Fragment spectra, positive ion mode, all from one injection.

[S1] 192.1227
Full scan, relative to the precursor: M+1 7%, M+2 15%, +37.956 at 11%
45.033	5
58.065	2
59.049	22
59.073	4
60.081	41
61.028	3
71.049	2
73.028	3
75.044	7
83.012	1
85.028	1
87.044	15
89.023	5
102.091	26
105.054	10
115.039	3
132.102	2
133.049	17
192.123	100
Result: Likely formula C8H18NO4 ([M]+, ion C8H18NO4+). tR 8.0 min. CE 50.
Fragment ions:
m/z 192.123 C8H18NO4+ (precursor)
m/z 133.049 C5H9O4+ loss of C3H9N
m/z 132.102 C6H14NO2+ loss of C2H4O2
m/z 115.039 C5H7O3+ loss of C3H11NO
m/z 105.054 C4H9O3+ loss of C4H9NO
m/z 102.091 C5H12NO+ loss of C3H6O3
m/z 89.023 C3H5O3+
m/z 87.044 C4H7O2+
m/z 75.044 C3H7O2+
m/z 73.028 C3H5O2+
m/z 71.049 C4H7O+
m/z 61.028 C2H5O2+
m/z 60.081 C3H10N+
m/z 59.049 C3H7O+
m/z 58.065 C3H8N+
m/z 45.033 C2H5O+
Chance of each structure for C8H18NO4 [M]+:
COC(C(=O)O)C(O)C[N+](C)(C)C (in silico) 0.15
COC(=O)C(O)C(O)C[N+](C)(C)C (in silico) 0.04
other 0.81

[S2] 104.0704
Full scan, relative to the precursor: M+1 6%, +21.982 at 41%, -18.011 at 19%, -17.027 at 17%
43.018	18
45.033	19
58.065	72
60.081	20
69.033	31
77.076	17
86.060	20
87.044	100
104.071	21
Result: [M+H]+ of C4H9NO2. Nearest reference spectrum gamma-Aminobutyric acid, NCCCC(=O)O; the fit is partial, so an isomer is as likely. (Carboxylic acids and derivatives). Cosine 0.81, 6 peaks. tR 8.0 min. CE 50.
Fragment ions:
m/z 104.071 C4H10NO2+ (precursor)
m/z 87.044 C4H7O2+ loss of NH3
m/z 86.060 C4H8NO+ loss of H2O
m/z 69.033 C4H5O+ loss of H2O + NH3
m/z 58.065 C3H8N+ loss of CH2O2
m/z 45.033 C2H5O+ loss of C2H5NO
m/z 43.018 C2H3O+ loss of C2H7NO

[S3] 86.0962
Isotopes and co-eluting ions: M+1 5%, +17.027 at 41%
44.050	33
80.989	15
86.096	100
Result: The ion is C5H12N+. May be an in-source fragment. tR 8.0 min. CE 50.
Fragment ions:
m/z 86.096 C5H12N+ (precursor)
m/z 44.050 C2H6N+ loss of C3H6

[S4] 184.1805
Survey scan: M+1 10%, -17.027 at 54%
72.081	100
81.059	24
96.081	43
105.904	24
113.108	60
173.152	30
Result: The ion is C10H22N3+. tR 8.0 min. CE 50.
Fragment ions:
m/z 113.108 C6H13N2+ loss of C4H9N
m/z 96.081 C6H10N+ loss of C4H12N2
m/z 72.081 C4H10N+

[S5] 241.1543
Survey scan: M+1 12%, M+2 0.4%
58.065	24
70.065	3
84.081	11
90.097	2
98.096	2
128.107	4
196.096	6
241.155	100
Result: The ion is C12H21N2O3+. Likely class: Carboxylic acids and derivatives. tR 8.0 min. CE 50.
Fragment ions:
m/z 241.155 C12H21N2O3+ (precursor)
m/z 196.096 C10H14NO3+ loss of C2H7N
m/z 128.107 C7H14NO+
m/z 98.096 C6H12N+
m/z 84.081 C5H10N+
m/z 70.065 C4H8N+
m/z 58.065 C3H8N+
Chance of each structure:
N,N-dimethyl-prolyl-proline, C[N+]1(C)CCCC1C(=O)N1CCCC1C(=O)O as [M]+ 0.30
CN(C)CCC=CC(=O)N1CCCC1C(=O)O as [M+H]+ (in silico) 0.03
other 0.67

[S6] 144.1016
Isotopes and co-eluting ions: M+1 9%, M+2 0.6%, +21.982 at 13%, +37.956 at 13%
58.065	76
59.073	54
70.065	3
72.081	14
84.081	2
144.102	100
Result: The ion is C7H14NO2+. tR 8.0 min. CE 50.
Fragment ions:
m/z 144.102 C7H14NO2+ (precursor)
m/z 72.081 C4H10N+ loss of C3H4O2
m/z 58.065 C3H8N+ loss of C4H6O2

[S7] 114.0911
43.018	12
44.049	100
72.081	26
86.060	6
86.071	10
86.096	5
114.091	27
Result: The ion is C6H12NO+. tR 8.0 min. CE 50.
Fragment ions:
m/z 114.091 C6H12NO+ (precursor)
m/z 86.096 C5H12N+ loss of CO
m/z 86.060 C4H8NO+ loss of C2H4
m/z 72.081 C4H10N+ loss of C2H2O
m/z 44.049 C2H6N+ loss of C4H6O
m/z 43.018 C2H3O+ loss of C4H9N

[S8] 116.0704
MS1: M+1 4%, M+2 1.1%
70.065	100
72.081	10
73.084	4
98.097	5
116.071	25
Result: [M+H]+ of C5H9NO2: Proline, O=C(O)C1CCCN1. Likely class: Carboxylic acids and derivatives. tR 8.0 min. CE 50.
Fragment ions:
m/z 116.071 C5H10NO2+ (precursor)
m/z 72.081 C4H10N+ loss of CO2
m/z 70.065 C4H8N+ pyrrolinium (proline/pyrrolidine immonium)
Chance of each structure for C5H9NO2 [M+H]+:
Proline, O=C(O)C1CCCN1 0.96
other 0.04

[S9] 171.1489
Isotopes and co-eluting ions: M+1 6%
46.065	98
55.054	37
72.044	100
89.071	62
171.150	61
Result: [M+H]+ of C9H18N2O: 3-Cyclohexyl-1,1-dimethylurea, CN(C)C(=O)NC1CCCCC1. Likely class: Organic carbonic acids and derivatives. tR 8.0 min. CE 50.
Fragment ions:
m/z 171.150 C9H19N2O+ (precursor)
m/z 89.071 C3H9N2O+ loss of C6H10
m/z 72.044 C3H6NO+ loss of C6H13N
m/z 55.054 C4H7+
m/z 46.065 C2H8N+
Chance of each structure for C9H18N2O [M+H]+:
3-Cyclohexyl-1,1-dimethylurea, CN(C)C(=O)NC1CCCCC1 0.92
other 0.08

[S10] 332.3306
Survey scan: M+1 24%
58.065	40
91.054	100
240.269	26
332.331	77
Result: The ion is C23H42N+. Likely class: Benzene and substituted derivatives. tR 8.0 min. CE 50.
Fragment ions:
m/z 332.331 C23H42N+ (precursor)
m/z 240.269 C16H34N+ loss of C7H8
m/z 91.054 C7H7+
m/z 58.065 C3H8N+

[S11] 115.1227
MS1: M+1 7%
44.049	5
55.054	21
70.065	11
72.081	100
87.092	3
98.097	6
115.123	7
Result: Likely formula C6H14N2 ([M+H]+, ion C6H15N2+). tR 8.0 min. CE 50.
Fragment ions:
m/z 115.123 C6H15N2+ (precursor)
m/z 98.097 C6H12N+ loss of NH3
m/z 72.081 C4H10N+ loss of C2H5N
m/z 70.065 C4H8N+ loss of C2H7N
m/z 55.054 C4H7+ loss of C2H8N2
m/z 44.049 C2H6N+ loss of C4H9N
Chance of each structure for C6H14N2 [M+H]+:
2,4,5-trimethylimidazolidine, CC1NC(C)C(C)N1 0.05
2-methyl-1,3-diazepane, CC1NCCCCN1 0.04
N'-ethenylbutane-1,4-diamine, C=CNCCCCN 0.04
2-(aziridin-1-yl)-2-methylpropan-1-amine, CC(C)(CN)N1CC1 0.03
other 0.84

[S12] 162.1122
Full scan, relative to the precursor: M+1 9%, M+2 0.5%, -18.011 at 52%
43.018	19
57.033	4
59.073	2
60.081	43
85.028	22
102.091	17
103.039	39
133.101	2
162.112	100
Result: The ion is C7H16NO3+. Likely class: Organonitrogen compounds. tR 8.0 min. CE 50.
Fragment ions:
m/z 162.112 C7H16NO3+ (precursor)
m/z 103.039 C4H7O3+ loss of C3H9N
m/z 102.091 C5H12NO+ loss of C2H4O2
m/z 85.028 C4H5O2+ loss of C3H11NO
m/z 60.081 C3H10N+
m/z 57.033 C3H5O+
m/z 43.018 C2H3O+

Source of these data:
Mass spectrometer: Thermo Orbitrap Exploris 240
Sample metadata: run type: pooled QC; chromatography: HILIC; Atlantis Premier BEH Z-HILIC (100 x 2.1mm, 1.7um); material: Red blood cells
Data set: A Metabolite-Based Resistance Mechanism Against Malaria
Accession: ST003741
